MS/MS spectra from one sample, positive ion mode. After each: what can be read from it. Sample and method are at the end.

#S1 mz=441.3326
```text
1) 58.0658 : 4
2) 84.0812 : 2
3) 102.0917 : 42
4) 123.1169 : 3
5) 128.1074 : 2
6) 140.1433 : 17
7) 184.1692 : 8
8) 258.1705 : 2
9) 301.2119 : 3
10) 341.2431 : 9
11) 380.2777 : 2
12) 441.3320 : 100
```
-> Likely formula C24H44N2O5 ([M+H]+, ion C24H45N2O5+). Class: Piperidines. Estimated probability 0.99. Observed at 1.9 min.
Peak assignments: 441.3320: precursor; 341.2431: C18H33N2O4+; 301.2119: C15H29N2O4+; 258.1705: C13H24NO4+; 184.1692: C11H22NO+; 140.1433: C9H18N+; 128.1074: C7H14NO+; 123.1169: C9H15+; 102.0917: C5H12NO+; 84.0812: C5H10N+; 58.0658: C3H8N+
Possible structures for C24H44N2O5 [M+H]+ (probability): CC1(C)CC(OC(=O)CCC(=O)OC2CC(C)(C)N(CCO)C(C)(C)C2)CC(C)(C)N1 (in silico) (0.12); other (0.88)

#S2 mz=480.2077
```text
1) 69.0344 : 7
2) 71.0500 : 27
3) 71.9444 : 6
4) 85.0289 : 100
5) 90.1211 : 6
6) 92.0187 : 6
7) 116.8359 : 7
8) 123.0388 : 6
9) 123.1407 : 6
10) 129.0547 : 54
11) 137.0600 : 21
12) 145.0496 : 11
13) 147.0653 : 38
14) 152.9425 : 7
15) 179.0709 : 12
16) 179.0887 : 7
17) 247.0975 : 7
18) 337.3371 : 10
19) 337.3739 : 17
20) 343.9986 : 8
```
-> Tentative: Verbasoside (C20H30O12, [M+NH4]+), CC1OC(OC2C(O)C(CO)OC(OCCc3ccc(O)c(O)c3)C2O)C(O)C(O)C1O, or a close isomer. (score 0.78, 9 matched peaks). Observed at 3.0 min.
Peak assignments: 247.0975: C14H15O4+; 179.0709: C10H11O3+; 147.0653: C6H11O4+; 145.0496: C6H9O4+; 137.0600: C8H9O2+; 129.0547: C6H9O3+; 85.0289: C4H5O2+; 71.0500: C4H7O+; 69.0344: C4H5O+

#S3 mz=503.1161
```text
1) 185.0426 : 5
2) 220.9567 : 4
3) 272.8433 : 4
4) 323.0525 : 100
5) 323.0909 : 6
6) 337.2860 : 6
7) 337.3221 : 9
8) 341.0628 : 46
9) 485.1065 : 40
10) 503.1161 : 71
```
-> Likely formula C22H24O12 ([M+Na]+, ion C22H24NaO12+). Estimated probability 0.92. Observed at 3.2 min.
Peak assignments: 503.1161: precursor; 485.1065: C22H22NaO11+; 341.0628: C16H14NaO7+; 323.0525: C16H12NaO6+; 185.0426: C6H10NaO5+

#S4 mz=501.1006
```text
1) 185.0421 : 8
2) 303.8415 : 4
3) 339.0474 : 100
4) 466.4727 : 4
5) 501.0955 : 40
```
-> Composition C22H22NaO12+; not identified further. Estimated probability 0.97. Observed at 3.6 min.
Peak assignments: 501.0955: precursor; 339.0474: C16H12NaO7+; 185.0421: C6H10NaO5+

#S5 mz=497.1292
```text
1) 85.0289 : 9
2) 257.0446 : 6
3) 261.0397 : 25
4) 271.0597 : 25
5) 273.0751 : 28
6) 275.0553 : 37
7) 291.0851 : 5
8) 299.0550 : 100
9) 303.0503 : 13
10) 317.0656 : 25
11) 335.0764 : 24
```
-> Ion formula probably C22H25O13+. Estimated probability 0.72. Observed at 3.6 min.
Peak assignments: 335.0764: C16H15O8+; 317.0656: C16H13O7+; 303.0503: C15H11O7+; 299.0550: C16H11O6+; 291.0851: C15H15O6+; 275.0553: C14H11O6+; 273.0751: C15H13O5+; 271.0597: C15H11O5+; 261.0397: C13H9O6+; 257.0446: C14H9O5+; 85.0289: C4H5O2+

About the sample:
Organism: Hemigraphis
Instrument: Orbitrap Fusion
Setting: botanical garden, adult live plants
Material: leaf
Title: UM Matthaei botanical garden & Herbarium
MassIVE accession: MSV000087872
